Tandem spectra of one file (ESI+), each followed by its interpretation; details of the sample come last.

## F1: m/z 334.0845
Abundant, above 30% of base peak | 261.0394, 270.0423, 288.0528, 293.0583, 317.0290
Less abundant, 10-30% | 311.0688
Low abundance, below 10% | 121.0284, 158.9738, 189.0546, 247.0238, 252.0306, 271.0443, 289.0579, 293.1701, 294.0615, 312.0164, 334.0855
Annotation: No confident match or formula. Elutes at 136 s.

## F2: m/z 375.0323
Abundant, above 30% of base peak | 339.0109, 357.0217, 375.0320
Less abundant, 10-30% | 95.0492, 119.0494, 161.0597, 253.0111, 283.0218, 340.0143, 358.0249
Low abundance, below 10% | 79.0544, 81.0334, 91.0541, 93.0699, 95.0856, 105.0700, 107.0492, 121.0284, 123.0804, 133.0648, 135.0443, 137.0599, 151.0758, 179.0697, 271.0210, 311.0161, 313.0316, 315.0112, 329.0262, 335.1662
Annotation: Ion C15H12NaO10+, likely [M+Na]+ of C15H12O10; structure open. Elutes at 138 s.
Fragment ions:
m/z 375.0320 precursor
m/z 357.0217 C15H10NaO9+ loss of H2O
m/z 329.0262 C14H10NaO8+ loss of CH2O2
m/z 315.0112 C13H8NaO8+ loss of C2H4O2
m/z 311.0161 C14H8NaO7+ loss of CH2O2 + H2O
m/z 283.0218 C13H8NaO6+ loss of C2H4O4
m/z 161.0597 C10H9O2+
m/z 135.0443 C8H7O2+
m/z 133.0648 C9H9O+
m/z 119.0494 C8H7O+
m/z 107.0492 C7H7O+
m/z 105.0700 C8H9+
m/z 95.0492 C6H7O+
m/z 91.0541 C7H7+
m/z 79.0544 C6H7+

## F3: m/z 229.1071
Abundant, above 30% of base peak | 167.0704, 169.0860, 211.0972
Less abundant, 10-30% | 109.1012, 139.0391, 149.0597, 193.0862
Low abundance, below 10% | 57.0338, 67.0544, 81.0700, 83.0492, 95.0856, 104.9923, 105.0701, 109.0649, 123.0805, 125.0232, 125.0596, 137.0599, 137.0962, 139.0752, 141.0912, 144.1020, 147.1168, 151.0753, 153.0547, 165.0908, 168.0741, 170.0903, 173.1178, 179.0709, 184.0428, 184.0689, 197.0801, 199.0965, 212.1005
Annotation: Ion C11H17O5+, likely [M+H]+ of C11H16O5; structure open. Likely class: Pyrans. Elutes at 138 s.
Fragment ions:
m/z 211.0972 C11H15O4+ loss of H2O
m/z 199.0965 C10H15O4+ loss of CH2O
m/z 193.0862 C11H13O3+ loss of 2 H2O
m/z 169.0860 C9H13O3+ loss of C2H4O2
m/z 167.0704 C9H11O3+ loss of C2H6O2
m/z 165.0908 C10H13O2+ loss of CH2O2 + H2O
m/z 153.0547 C8H9O3+ loss of C3H8O2
m/z 151.0753 C9H11O2+ loss of C2H6O3
m/z 149.0597 C9H9O2+ loss of C2H8O3
m/z 139.0752 C8H11O2+ loss of C3H6O3
m/z 139.0391 C7H7O3+ loss of C4H10O2
m/z 123.0805 C8H11O+ loss of C3H6O4
m/z 109.1012 C8H13+ loss of C3H4O5
m/z 109.0649 C7H9O+ loss of C4H8O4
m/z 95.0856 C7H11+ loss of C4H6O5
m/z 83.0492 C5H7O+ loss of C6H10O4
m/z 81.0700 C6H9+ loss of C5H8O5
m/z 67.0544 C5H7+ loss of C6H10O5

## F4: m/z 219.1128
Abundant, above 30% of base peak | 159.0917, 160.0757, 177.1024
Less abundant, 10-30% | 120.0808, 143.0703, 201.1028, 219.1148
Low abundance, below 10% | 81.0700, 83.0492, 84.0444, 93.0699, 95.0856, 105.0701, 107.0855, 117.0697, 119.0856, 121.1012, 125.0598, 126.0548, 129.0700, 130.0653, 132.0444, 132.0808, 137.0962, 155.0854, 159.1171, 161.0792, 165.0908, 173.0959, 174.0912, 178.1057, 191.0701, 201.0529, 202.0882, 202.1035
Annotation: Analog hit: C5:0 Serotonin | CCCCC(=O)NCCc1c[nH]c2ccc(O)cc12 | [M+H]+ | delta -42.0470 | -C3H6. Ion C12H15N2O2+, neutral C12H14N2O2. Treat the relationship as a lead only. Elutes at 142 s.
Fragment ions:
m/z 219.1148 precursor
m/z 201.1028 C12H13N2O+ loss of H2O
m/z 177.1024 C10H13N2O+ loss of C2H2O
m/z 160.0757 C10H10NO+ loss of C2H5NO
m/z 159.0917 C10H11N2+ loss of C2H4O2
m/z 132.0808 C9H10N+ loss of C3H5NO2
m/z 132.0444 C8H6NO+ loss of C4H9NO

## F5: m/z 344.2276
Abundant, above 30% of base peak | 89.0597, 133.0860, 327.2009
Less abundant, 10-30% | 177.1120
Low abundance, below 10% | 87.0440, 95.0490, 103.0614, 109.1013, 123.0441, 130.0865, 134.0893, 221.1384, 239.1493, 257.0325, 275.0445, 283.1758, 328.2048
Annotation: Best structure, with high confidence: heptaethylene glycol, OCCOCCOCCOCCOCCOCCOCCO (C14H30O8, [M+NH4]+). Likely class: Organooxygen compounds. Elutes at 146 s.
Fragment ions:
m/z 327.2009 C14H31O8+ loss of NH3
m/z 177.1120 C8H17O4+ from *CCOCCOCCOCCO
m/z 133.0860 C6H13O3+ from *CCOCCOCCO
m/z 109.1013 C8H13+
m/z 89.0597 C4H9O2+ from *CCOCCO
Chance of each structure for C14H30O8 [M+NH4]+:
0.96 heptaethylene glycol, OCCOCCOCCOCCOCCOCCOCCO
0.04 none of these

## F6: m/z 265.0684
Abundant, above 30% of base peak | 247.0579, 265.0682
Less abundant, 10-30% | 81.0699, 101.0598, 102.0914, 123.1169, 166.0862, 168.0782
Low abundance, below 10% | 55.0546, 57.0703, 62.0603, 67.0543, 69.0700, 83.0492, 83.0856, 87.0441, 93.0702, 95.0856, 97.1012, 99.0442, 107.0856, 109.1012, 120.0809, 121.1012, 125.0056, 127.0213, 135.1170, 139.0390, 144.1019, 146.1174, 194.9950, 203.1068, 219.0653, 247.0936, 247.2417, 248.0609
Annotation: Ion C11H14NaO6+, likely [M+Na]+ of C11H14O6; structure open. Elutes at 147 s.
Fragment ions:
m/z 265.0682 precursor
m/z 247.0579 C11H12NaO5+ loss of H2O
m/z 168.0782 C9H12O3+•
m/z 139.0390 C7H7O3+ loss of C4H7NaO3
m/z 109.1012 C8H13+ loss of C3HNaO6
m/z 107.0856 C8H11+ loss of C3H3NaO6
m/z 101.0598 C5H9O2+ loss of C6H5NaO4
m/z 99.0442 C5H7O2+ loss of C6H7NaO4
m/z 97.1012 C7H13+ loss of C4HNaO6
m/z 95.0856 C7H11+ loss of C4H3NaO6
m/z 93.0702 C7H9+ loss of C4H5NaO6
m/z 87.0441 C4H7O2+ loss of C7H7NaO4
m/z 83.0856 C6H11+ loss of C5H3NaO6
m/z 83.0492 C5H7O+ loss of C6H7NaO5
m/z 81.0699 C6H9+ loss of C5H5NaO6
m/z 69.0700 C5H9+ loss of C6H5NaO6
m/z 67.0543 C5H7+ loss of C6H7NaO6
m/z 57.0703 C4H9+
m/z 55.0546 C4H7+

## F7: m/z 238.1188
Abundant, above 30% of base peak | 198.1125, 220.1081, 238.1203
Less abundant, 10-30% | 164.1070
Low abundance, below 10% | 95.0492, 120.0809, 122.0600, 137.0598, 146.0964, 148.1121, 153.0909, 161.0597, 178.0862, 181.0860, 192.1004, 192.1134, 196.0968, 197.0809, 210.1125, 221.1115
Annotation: Best ion formula, uncertain: C11H16N3O3+. Elutes at 150 s.
Fragment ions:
m/z 238.1203 precursor
m/z 220.1081 C11H14N3O2+ loss of H2O
m/z 198.1125 C10H16NO3+ loss of CN2
m/z 196.0968 C10H14NO3+ loss of CH2N2
m/z 192.1134 C10H14N3O+ loss of CH2O2
m/z 178.0862 C10H12NO2+ loss of CH4N2O
m/z 164.1070 C10H14NO+ loss of CH2N2O2
m/z 153.0909 C9H13O2+ loss of C2H3N3O
m/z 137.0598 C8H9O2+ loss of C3H7N3O
m/z 122.0600 C7H8NO+ loss of C4H8N2O2

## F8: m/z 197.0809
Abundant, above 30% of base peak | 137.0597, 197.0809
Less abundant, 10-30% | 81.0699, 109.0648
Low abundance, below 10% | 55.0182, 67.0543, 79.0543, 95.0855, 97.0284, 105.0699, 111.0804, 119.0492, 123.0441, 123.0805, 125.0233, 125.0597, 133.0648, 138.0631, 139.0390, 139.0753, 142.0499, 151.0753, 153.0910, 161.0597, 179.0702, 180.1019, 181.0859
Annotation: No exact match. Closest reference: Terrein, CCCC1CC(=O)C(=O)C1=O ([M+H]+ 155.0703), shifted by +42.0106 (+C2H2O). That gives C10H12O4 ([M+H]+). The formula is firmer than the structure. Elutes at 157 s.
Fragment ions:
m/z 197.0809 precursor
m/z 179.0702 C10H11O3+ loss of H2O
m/z 161.0597 C10H9O2+ loss of 2 H2O
m/z 151.0753 C9H11O2+ loss of CH2O2
m/z 137.0597 C8H9O2+ loss of C2H4O2
m/z 133.0648 C9H9O+ loss of CH2O2 + H2O
m/z 123.0805 C8H11O+ loss of C2H2O3
m/z 119.0492 C8H7O+ loss of C2H6O3
m/z 109.0648 C7H9O+ loss of C3H4O3
m/z 81.0699 C6H9+ loss of C4H4O4
m/z 79.0543 C6H7+ loss of C4H6O4

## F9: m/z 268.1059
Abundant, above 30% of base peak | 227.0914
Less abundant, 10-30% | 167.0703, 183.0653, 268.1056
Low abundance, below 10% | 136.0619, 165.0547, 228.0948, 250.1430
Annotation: Not annotated. Elutes at 159 s.

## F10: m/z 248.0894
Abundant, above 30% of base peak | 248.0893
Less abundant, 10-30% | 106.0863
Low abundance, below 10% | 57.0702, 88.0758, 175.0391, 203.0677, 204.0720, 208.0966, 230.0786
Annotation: Ion C11H15NNaO4+, likely [M+Na]+ of C11H15NO4; structure open. Elutes at 163 s.
Fragment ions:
m/z 248.0893 precursor
m/z 230.0786 C11H13NNaO3+ loss of H2O
m/z 208.0966 C11H14NO3+ loss of HNaO
m/z 203.0677 C10H12NaO3+ loss of CH3NO
m/z 175.0391 C10H7O3+ loss of CH8NNaO
m/z 106.0863 C4H12NO2+ loss of C7H3NaO2
m/z 88.0758 C4H10NO+ loss of C7H5NaO3
m/z 57.0702 C4H9+ loss of C7H6NNaO4

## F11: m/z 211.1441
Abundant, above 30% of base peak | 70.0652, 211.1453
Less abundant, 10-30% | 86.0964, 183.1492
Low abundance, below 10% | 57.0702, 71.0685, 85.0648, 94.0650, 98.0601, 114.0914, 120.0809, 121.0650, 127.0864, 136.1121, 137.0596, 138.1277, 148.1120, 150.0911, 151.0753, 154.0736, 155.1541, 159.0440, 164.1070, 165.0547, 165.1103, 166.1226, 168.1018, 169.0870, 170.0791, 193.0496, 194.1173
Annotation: [M+H]+ of C11H18N2O2. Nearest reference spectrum Cyclo(proline-leucine), CC(C)CC1N=C(O)C2CCCN2C1=O; the fit is partial, so an isomer is as likely. Elutes at 164 s.
Fragment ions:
m/z 211.1453 precursor
m/z 194.1173 C11H16NO2+ loss of NH3
m/z 183.1492 C10H19N2O+ loss of CO
m/z 155.1541 C9H19N2+ loss of C2O2
m/z 138.1277 C9H16N+ loss of C2H3NO2
m/z 127.0864 C6H11N2O+ loss of C5H8O
m/z 114.0914 C6H12NO+ loss of C5H7NO
m/z 98.0601 C5H8NO+ loss of C6H11NO
m/z 86.0964 C5H12N+ loss of C6H7NO2
m/z 70.0652 C4H8N+ loss of C7H11NO2

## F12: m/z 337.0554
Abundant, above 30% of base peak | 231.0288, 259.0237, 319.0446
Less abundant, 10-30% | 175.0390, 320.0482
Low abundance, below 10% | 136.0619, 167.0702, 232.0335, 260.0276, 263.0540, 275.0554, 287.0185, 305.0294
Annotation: Ion C15H13O9+, likely [M+H]+ of C15H12O9; structure open. Elutes at 166 s.
Fragment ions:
m/z 319.0446 C15H11O8+ loss of H2O
m/z 275.0554 C14H11O6+ loss of CH2O3
m/z 259.0237 C13H7O6+ loss of C2H6O3
m/z 231.0288 C12H7O5+ loss of C3H6O4
m/z 175.0390 C10H7O3+ loss of C5H6O6

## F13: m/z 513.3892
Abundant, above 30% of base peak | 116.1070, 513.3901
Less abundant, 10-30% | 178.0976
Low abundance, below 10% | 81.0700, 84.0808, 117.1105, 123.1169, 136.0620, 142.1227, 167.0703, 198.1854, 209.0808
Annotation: Ion formula C28H53N2O6+; adduct and structure open. Elutes at 167 s.
Fragment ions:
m/z 513.3901 precursor
m/z 198.1854 C12H24NO+
m/z 167.0703 C9H11O3+
m/z 142.1227 C8H16NO+
m/z 123.1169 C9H15+
m/z 116.1070 C6H14NO+
m/z 84.0808 C5H10N+

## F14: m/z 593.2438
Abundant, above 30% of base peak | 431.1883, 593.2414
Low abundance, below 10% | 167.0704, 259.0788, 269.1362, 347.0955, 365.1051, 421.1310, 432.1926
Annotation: Ion C24H42NaO15+, likely [M+Na]+ of C24H42O15; structure open. Elutes at 169 s.
Fragment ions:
m/z 593.2414 precursor
m/z 431.1883 C18H32NaO10+ loss of C6H10O5
m/z 421.1310 C15H26NaO12+ loss of C9H16O3
m/z 365.1051 C12H22NaO11+
m/z 347.0955 C12H20NaO10+
m/z 269.1362 C12H22NaO5+
m/z 167.0704 C9H11O3+

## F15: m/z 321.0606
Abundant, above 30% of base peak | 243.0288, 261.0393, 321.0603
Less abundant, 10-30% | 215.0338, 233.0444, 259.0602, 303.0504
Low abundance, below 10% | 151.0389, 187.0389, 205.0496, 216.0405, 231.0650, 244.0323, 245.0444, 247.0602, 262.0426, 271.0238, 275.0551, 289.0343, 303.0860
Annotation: Ion C15H13O8+, likely [M+H]+ of C15H12O8; structure open. Elutes at 170 s.
Fragment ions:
m/z 321.0603 precursor
m/z 303.0504 C15H11O7+ loss of H2O
m/z 289.0343 C14H9O7+ loss of CH4O
m/z 275.0551 C14H11O6+ loss of CH2O2
m/z 261.0393 C13H9O6+ loss of C2H4O2
m/z 259.0602 C14H11O5+ loss of CH2O3
m/z 243.0288 C13H7O5+ loss of C2H6O3
m/z 233.0444 C12H9O5+ loss of C3H4O3
m/z 215.0338 C12H7O4+ loss of C3H6O4
m/z 205.0496 C11H9O4+ loss of C4H4O4
m/z 187.0389 C11H7O3+ loss of C4H6O5
Chance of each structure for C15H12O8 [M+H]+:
0.18 COC(=O)C1OC(=O)c2c(cc3oc(C)cc(=O)c3c2O)C1O
0.03 COC(=O)C1(O)c2c(oc3cccc(O)c3c2=O)OC=CC1O (in silico)
0.79 none of these

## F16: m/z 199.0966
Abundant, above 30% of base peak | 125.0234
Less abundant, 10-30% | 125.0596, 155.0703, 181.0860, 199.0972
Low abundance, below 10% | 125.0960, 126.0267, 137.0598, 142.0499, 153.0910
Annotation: Ion formula C10H15O4+; adduct and structure open. Likely class: Pyrans. Elutes at 172 s.
Fragment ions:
m/z 199.0972 precursor
m/z 181.0860 C10H13O3+ loss of H2O
m/z 155.0703 C8H11O3+ loss of C2H4O
m/z 153.0910 C9H13O2+ loss of CH2O2
m/z 125.0596 C7H9O2+ loss of C3H6O2
m/z 125.0234 C6H5O3+ loss of C4H10O

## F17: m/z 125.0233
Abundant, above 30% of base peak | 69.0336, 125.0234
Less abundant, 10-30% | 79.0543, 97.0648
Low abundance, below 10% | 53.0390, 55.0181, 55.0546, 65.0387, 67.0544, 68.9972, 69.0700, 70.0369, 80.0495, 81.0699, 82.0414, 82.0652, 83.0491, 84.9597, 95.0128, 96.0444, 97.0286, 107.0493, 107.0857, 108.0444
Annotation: Ion formula C6H5O3+; adduct and structure open. Possibly formed in the source. Elutes at 173 s.
Fragment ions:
m/z 125.0234 precursor
m/z 97.0286 C5H5O2+ loss of CO
m/z 95.0128 C5H3O2+ loss of CH2O
m/z 69.0336 C4H5O+ loss of C2O2
m/z 53.0390 C4H5+ loss of C2O3

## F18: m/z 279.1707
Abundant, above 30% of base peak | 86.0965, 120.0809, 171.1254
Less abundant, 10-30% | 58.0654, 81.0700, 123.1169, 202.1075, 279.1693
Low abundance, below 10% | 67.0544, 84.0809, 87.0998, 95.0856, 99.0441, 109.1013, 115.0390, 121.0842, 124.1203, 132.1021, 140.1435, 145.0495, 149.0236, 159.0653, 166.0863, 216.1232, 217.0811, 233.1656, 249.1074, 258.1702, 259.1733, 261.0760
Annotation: Ion C15H23N2O3+, likely [M+H]+ of C15H22N2O3; structure open. Likely class: Carboxylic acids and derivatives. Elutes at 178 s.
Fragment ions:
m/z 279.1693 precursor
m/z 166.0863 C9H12NO2+ loss of C6H11NO
m/z 140.1435 C9H18N+ loss of C6H5NO3
m/z 123.1169 C9H15+ loss of C6H8N2O3
m/z 120.0809 C8H10N+ loss of C7H13NO3
m/z 99.0441 C5H7O2+ loss of C10H16N2O
m/z 95.0856 C7H11+ loss of C8H12N2O3
m/z 86.0965 C5H12N+ loss of C10H11NO3
m/z 84.0809 C5H10N+ loss of C10H13NO3
m/z 81.0700 C6H9+ loss of C9H14N2O3
m/z 58.0654 C3H8N+

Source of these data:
Source: Alternaria
Instrument: Q Exactive
Method: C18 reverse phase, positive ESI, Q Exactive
Extract: ethyl acetate
Time: 3 weeks
Material: fungal culture extract
Project: Chemical and Genetic Fungal Diversity
Tags: LCMS, ALTERNARIA
